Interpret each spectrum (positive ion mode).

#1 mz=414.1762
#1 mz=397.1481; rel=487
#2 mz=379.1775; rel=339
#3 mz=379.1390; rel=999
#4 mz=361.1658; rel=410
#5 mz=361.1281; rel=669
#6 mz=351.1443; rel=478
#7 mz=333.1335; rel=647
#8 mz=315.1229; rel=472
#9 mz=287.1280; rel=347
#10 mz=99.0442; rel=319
C19H28NO9+; most likely C19H24O9 as [M+NH4]+. No structure assigned. Confidence 0.96. It comes off at 4.8 min.
Peaks:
- 99.0442 C5H7O2+
- 287.1280 C17H19O4+
- 315.1229 C18H19O5+ (CH9NO4 lost)
- 333.1335 C18H21O6+ (CH7NO3 lost)
- 351.1443 C18H23O7+ (CH5NO2 lost)
- 361.1281 C19H21O7+ (2 H2O + NH3 lost)
- 379.1390 C19H23O8+ (H2O + NH3 lost)

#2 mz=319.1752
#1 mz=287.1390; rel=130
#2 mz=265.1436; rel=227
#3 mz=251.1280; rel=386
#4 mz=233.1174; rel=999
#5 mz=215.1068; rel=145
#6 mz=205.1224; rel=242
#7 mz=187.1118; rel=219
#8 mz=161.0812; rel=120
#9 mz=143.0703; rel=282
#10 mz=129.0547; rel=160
C15H27O7+; most likely C15H26O7 as [M+H]+. No structure assigned. Confidence 0.98. It comes off at 4.8 min.
Peaks:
- 129.0547 C6H9O3+
- 143.0703 C7H11O3+
- 161.0812 C7H13O4+
- 187.1118 C13H15O+
- 205.1224 C13H17O2+
- 215.1068 C14H15O2+
- 233.1174 C14H17O3+ (CH10O4 lost)
- 251.1280 C14H19O4+ (CH8O3 lost)
- 265.1436 C15H21O4+ (3 H2O lost)

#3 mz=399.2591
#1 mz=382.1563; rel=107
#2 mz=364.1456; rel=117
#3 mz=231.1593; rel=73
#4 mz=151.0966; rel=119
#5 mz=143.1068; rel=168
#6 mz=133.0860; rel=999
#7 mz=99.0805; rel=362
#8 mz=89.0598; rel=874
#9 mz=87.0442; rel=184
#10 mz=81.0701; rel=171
C18H39O9+; most likely C18H38O9 as [M+H]+. No structure assigned. Confidence 0.94. It comes off at 4.8 min.
Peaks:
- 81.0701 C6H9+
- 87.0442 C4H7O2+
- 89.0598 C4H9O2+
- 99.0805 C6H11O+
- 133.0860 C6H13O3+
- 143.1068 C8H15O2+
- 151.0966 C6H15O4+

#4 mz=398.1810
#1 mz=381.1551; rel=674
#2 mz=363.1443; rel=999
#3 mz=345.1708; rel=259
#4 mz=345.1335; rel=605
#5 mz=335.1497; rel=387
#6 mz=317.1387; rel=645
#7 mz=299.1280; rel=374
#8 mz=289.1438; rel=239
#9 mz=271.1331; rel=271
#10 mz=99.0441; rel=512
C19H28NO8+; most likely C19H24O8 as [M+NH4]+. No structure assigned. Confidence 0.98. It comes off at 4.8 min.
Peaks:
- 99.0441 C5H7O2+
- 271.1331 C17H19O3+
- 289.1438 C17H21O4+
- 299.1280 C18H19O4+ (CH9NO4 lost)
- 317.1387 C18H21O5+ (CH7NO3 lost)
- 335.1497 C18H23O6+ (CH5NO2 lost)
- 345.1335 C19H21O6+ (2 H2O + NH3 lost)
- 363.1443 C19H23O7+ (H2O + NH3 lost)
- 381.1551 C19H25O8+ (NH3 lost)

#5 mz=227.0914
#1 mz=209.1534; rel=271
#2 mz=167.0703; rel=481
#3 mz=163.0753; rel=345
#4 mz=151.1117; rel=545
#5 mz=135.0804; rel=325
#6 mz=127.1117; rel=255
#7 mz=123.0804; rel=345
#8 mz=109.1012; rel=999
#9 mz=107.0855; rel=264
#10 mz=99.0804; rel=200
C11H15O5+; most likely C11H14O5 as [M+H]+. No structure assigned. Confidence 0.93. It comes off at 4.8 min.
Peaks:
- 99.0804 C6H11O+
- 107.0855 C8H11+
- 109.1012 C8H13+
- 123.0804 C8H11O+
- 127.1117 C8H15O+ (C3O4 lost)
- 135.0804 C9H11O+ (C2H4O4 lost)
- 163.0753 C10H11O2+ (CH2O2 + H2O lost)
- 167.0703 C9H11O3+ (C2H4O2 lost)

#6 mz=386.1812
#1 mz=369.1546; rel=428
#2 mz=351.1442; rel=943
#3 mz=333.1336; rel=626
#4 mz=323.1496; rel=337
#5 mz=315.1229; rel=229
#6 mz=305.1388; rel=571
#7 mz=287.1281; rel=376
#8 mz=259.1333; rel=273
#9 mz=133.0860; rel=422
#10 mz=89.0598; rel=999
C18H28NO8+; most likely C18H24O8 as [M+NH4]+. No structure assigned. Confidence 0.98. It comes off at 4.8 min.
Peaks:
- 89.0598 C4H9O2+
- 133.0860 C6H13O3+
- 259.1333 C16H19O3+
- 287.1281 C17H19O4+ (CH9NO4 lost)
- 305.1388 C17H21O5+ (CH7NO3 lost)
- 315.1229 C18H19O5+ (H9NO3 lost)
- 323.1496 C17H23O6+ (CH5NO2 lost)
- 333.1336 C18H21O6+ (2 H2O + NH3 lost)
- 351.1442 C18H23O7+ (H2O + NH3 lost)
- 369.1546 C18H25O8+ (NH3 lost)

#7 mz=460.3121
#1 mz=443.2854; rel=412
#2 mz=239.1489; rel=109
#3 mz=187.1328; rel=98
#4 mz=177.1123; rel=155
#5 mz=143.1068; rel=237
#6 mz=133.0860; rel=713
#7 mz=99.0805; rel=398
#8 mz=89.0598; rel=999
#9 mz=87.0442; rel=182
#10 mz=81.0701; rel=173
C20H46NO10+; most likely C20H42O10 as [M+NH4]+. No structure assigned. Confidence 0.97. It comes off at 4.9 min.
Peaks:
- 81.0701 C6H9+
- 87.0442 C4H7O2+
- 89.0598 C4H9O2+
- 99.0805 C6H11O+
- 133.0860 C6H13O3+
- 143.1068 C8H15O2+
- 177.1123 C8H17O4+
- 187.1328 C10H19O3+
- 239.1489 C10H23O6+
- 443.2854 C20H43O10+ (NH3 lost)

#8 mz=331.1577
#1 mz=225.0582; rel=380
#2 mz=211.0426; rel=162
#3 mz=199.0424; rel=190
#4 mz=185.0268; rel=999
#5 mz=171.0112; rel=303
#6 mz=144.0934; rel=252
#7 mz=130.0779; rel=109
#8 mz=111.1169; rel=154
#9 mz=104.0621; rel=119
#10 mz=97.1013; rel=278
C16H27O5S+; most likely C16H26O5S as [M+H]+. No structure assigned. Confidence 0.99. It comes off at 4.9 min.
Peaks:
- 97.1013 C7H13+
- 104.0621 C8H8+•
- 111.1169 C8H15+
- 130.0779 C10H10+•
- 144.0934 C11H12+•
- 171.0112 C7H7O3S+
- 185.0268 C8H9O3S+
- 199.0424 C9H11O3S+

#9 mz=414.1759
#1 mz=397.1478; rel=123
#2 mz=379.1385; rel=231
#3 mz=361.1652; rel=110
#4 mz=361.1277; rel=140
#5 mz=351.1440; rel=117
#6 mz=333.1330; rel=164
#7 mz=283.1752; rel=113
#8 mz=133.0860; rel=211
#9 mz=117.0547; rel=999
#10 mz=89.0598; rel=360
C19H28NO9+; most likely C19H24O9 as [M+NH4]+. No structure assigned. Confidence 0.95. It comes off at 4.9 min.
Peaks:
- 89.0598 C4H9O2+
- 117.0547 C5H9O3+
- 133.0860 C6H13O3+
- 333.1330 C18H21O6+ (CH7NO3 lost)
- 351.1440 C18H23O7+ (CH5NO2 lost)
- 361.1277 C19H21O7+ (2 H2O + NH3 lost)
- 379.1385 C19H23O8+ (H2O + NH3 lost)

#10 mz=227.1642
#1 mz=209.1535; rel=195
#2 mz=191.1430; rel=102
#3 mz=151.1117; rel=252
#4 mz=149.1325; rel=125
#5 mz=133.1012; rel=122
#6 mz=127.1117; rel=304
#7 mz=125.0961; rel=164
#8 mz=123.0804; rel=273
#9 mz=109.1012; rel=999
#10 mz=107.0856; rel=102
Ion formula C13H23O3+; adduct and structure open. Confidence 1.00. It comes off at 4.9 min.
Peaks:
- 107.0856 C8H11+
- 109.1012 C8H13+
- 123.0804 C8H11O+
- 125.0961 C8H13O+
- 127.1117 C8H15O+
- 133.1012 C10H13+ (C3H10O3 lost)
- 149.1325 C11H17+ (C2H6O3 lost)
- 151.1117 C10H15O+ (C3H8O2 lost)
- 191.1430 C13H19O+ (2 H2O lost)
- 209.1535 C13H21O2+ (H2O lost)

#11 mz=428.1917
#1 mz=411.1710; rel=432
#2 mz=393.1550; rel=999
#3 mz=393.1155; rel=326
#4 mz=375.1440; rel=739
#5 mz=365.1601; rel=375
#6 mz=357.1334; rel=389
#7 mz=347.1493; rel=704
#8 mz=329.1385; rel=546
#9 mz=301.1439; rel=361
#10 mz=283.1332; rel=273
C20H30NO9+; most likely C20H26O9 as [M+NH4]+. No structure assigned. Confidence 0.98. It comes off at 5.0 min.
Peaks:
- 283.1332 C18H19O3+
- 301.1439 C18H21O4+
- 329.1385 C19H21O5+ (CH9NO4 lost)
- 347.1493 C19H23O6+ (CH7NO3 lost)
- 357.1334 C20H21O6+ (H9NO3 lost)
- 365.1601 C19H25O7+ (CH5NO2 lost)
- 375.1440 C20H23O7+ (2 H2O + NH3 lost)
- 393.1550 C20H25O8+ (H2O + NH3 lost)

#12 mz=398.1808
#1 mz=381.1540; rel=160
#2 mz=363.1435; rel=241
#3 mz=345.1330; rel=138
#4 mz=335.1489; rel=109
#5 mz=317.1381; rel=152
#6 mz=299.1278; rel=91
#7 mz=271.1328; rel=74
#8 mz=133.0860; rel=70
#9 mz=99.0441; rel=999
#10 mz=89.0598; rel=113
Ion formula C19H28NO8+; adduct and structure open. Confidence 1.00. It comes off at 5.0 min.
Peaks:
- 89.0598 C4H9O2+
- 99.0441 C5H7O2+
- 133.0860 C6H13O3+
- 271.1328 C17H19O3+
- 299.1278 C18H19O4+ (CH9NO4 lost)
- 317.1381 C18H21O5+ (CH7NO3 lost)
- 335.1489 C18H23O6+ (CH5NO2 lost)
- 345.1330 C19H21O6+ (2 H2O + NH3 lost)
- 363.1435 C19H23O7+ (H2O + NH3 lost)
- 381.1540 C19H25O8+ (NH3 lost)

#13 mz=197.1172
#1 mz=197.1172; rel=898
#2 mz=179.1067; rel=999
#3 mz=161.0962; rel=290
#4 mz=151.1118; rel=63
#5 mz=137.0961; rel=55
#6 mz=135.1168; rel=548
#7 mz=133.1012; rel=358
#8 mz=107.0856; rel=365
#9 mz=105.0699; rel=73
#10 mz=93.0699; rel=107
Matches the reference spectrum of Loliolide. Formula C11H16O3, ion [M+H]+, structure CC1(C)CC(O)CC2(C)OC(=O)C=C12. It comes off at 5.1 min.
Peaks:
- 93.0699 C7H9+
- 105.0699 C8H9+ (C3H8O3 lost)
- 107.0856 C8H11+ (C3H6O3 lost)
- 133.1012 C10H13+ (CH2O2 + H2O lost)
- 135.1168 C10H15+ (CH2O3 lost)
- 137.0961 C9H13O+ (C2H4O2 lost)
- 151.1118 C10H15O+ (CH2O2 lost)
- 161.0962 C11H13O+ (2 H2O lost)
- 179.1067 C11H15O2+ (H2O lost)
- 197.1172 precursor

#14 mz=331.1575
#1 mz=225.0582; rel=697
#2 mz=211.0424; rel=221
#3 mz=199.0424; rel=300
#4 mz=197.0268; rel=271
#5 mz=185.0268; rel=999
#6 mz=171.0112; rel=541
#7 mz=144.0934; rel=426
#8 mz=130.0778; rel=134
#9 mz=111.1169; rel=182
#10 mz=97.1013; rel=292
C16H27O5S+; most likely C16H26O5S as [M+H]+. No structure assigned. Confidence 0.99. It comes off at 5.1 min.
Peaks:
- 97.1013 C7H13+
- 111.1169 C8H15+
- 130.0778 C10H10+•
- 144.0934 C11H12+•
- 171.0112 C7H7O3S+
- 185.0268 C8H9O3S+
- 199.0424 C9H11O3S+

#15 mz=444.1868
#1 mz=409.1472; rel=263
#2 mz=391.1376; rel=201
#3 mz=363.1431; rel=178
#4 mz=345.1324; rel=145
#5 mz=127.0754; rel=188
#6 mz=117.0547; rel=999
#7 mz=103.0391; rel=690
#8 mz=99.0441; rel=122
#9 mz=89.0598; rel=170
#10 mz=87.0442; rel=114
C20H30NO10+; most likely C20H26O10 as [M+NH4]+. No structure assigned. Confidence 0.97. It comes off at 5.1 min.
Peaks:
- 87.0442 C4H7O2+
- 89.0598 C4H9O2+
- 99.0441 C5H7O2+
- 103.0391 C4H7O3+
- 117.0547 C5H9O3+
- 127.0754 C7H11O2+
- 363.1431 C19H23O7+ (CH7NO3 lost)

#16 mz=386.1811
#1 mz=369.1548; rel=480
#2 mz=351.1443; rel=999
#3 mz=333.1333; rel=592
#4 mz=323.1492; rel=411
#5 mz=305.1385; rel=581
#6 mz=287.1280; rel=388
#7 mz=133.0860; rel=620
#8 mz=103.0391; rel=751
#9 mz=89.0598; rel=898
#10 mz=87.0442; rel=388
C18H28NO8+; most likely C18H24O8 as [M+NH4]+. No structure assigned. Confidence 1.00. It comes off at 5.1 min.
Peaks:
- 87.0442 C4H7O2+
- 89.0598 C4H9O2+
- 103.0391 C4H7O3+
- 133.0860 C6H13O3+
- 287.1280 C17H19O4+ (CH9NO4 lost)
- 305.1385 C17H21O5+ (CH7NO3 lost)
- 323.1492 C17H23O6+ (CH5NO2 lost)
- 333.1333 C18H21O6+ (2 H2O + NH3 lost)
- 351.1443 C18H23O7+ (H2O + NH3 lost)
- 369.1548 C18H25O8+ (NH3 lost)

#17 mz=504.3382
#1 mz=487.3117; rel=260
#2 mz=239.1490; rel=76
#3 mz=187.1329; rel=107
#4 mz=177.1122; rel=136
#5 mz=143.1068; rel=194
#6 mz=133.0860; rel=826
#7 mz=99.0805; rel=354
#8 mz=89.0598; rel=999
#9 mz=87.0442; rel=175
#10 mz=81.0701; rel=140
C22H50NO11+; most likely C22H46O11 as [M+NH4]+. No structure assigned. Confidence 1.00. It comes off at 5.2 min.
Peaks:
- 81.0701 C6H9+
- 87.0442 C4H7O2+
- 89.0598 C4H9O2+
- 99.0805 C6H11O+
- 133.0860 C6H13O3+
- 143.1068 C8H15O2+
- 177.1122 C8H17O4+
- 187.1329 C10H19O3+
- 239.1490 C10H23O6+
- 487.3117 C22H47O11+ (NH3 lost)

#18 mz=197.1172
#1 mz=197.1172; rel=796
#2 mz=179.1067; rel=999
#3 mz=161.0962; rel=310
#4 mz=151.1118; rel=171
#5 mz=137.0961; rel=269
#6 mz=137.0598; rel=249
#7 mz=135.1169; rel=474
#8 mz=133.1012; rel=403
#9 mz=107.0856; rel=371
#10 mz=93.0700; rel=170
C11H16O3, [M+H]+: Loliolide or an isomer (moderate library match). C1C(O)CC2(C)OC(=O)C=C2C1(C)C. It comes off at 5.2 min.
Peaks:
- 93.0700 C7H9+
- 107.0856 C8H11+ (C3H6O3 lost)
- 133.1012 C10H13+ (CH2O2 + H2O lost)
- 135.1169 C10H15+ (CH2O3 lost)
- 137.0598 C8H9O2+ (C3H8O lost)
- 137.0961 C9H13O+ (C2H4O2 lost)
- 151.1118 C10H15O+ (CH2O2 lost)
- 161.0962 C11H13O+ (2 H2O lost)
- 179.1067 C11H15O2+ (H2O lost)
- 197.1172 precursor

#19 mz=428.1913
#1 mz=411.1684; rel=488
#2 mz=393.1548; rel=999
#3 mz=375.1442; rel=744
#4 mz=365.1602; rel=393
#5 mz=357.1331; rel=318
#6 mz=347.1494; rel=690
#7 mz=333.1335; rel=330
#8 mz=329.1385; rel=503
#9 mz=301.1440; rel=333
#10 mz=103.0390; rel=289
C20H30NO9+; most likely C20H26O9 as [M+NH4]+. No structure assigned. Confidence 0.96. It comes off at 5.2 min.
Peaks:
- 103.0390 C4H7O3+
- 301.1440 C18H21O4+
- 329.1385 C19H21O5+ (CH9NO4 lost)
- 333.1335 C18H21O6+ (C2H9NO3 lost)
- 347.1494 C19H23O6+ (CH7NO3 lost)
- 357.1331 C20H21O6+ (H9NO3 lost)
- 365.1602 C19H25O7+ (CH5NO2 lost)
- 375.1442 C20H23O7+ (2 H2O + NH3 lost)
- 393.1548 C20H25O8+ (H2O + NH3 lost)

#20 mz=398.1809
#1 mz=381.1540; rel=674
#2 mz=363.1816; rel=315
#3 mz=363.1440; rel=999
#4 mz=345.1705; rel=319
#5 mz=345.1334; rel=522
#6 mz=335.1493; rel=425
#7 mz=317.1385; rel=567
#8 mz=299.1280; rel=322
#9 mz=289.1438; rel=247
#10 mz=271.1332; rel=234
C19H28NO8+; most likely C19H24O8 as [M+NH4]+. No structure assigned. Confidence 0.99. It comes off at 5.3 min.
Peaks:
- 271.1332 C17H19O3+
- 289.1438 C17H21O4+
- 299.1280 C18H19O4+ (CH9NO4 lost)
- 317.1385 C18H21O5+ (CH7NO3 lost)
- 335.1493 C18H23O6+ (CH5NO2 lost)
- 345.1334 C19H21O6+ (2 H2O + NH3 lost)
- 363.1440 C19H23O7+ (H2O + NH3 lost)
- 381.1540 C19H25O8+ (NH3 lost)

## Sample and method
Source given for the study: environmental samples
Instrument: Q Exactive
Study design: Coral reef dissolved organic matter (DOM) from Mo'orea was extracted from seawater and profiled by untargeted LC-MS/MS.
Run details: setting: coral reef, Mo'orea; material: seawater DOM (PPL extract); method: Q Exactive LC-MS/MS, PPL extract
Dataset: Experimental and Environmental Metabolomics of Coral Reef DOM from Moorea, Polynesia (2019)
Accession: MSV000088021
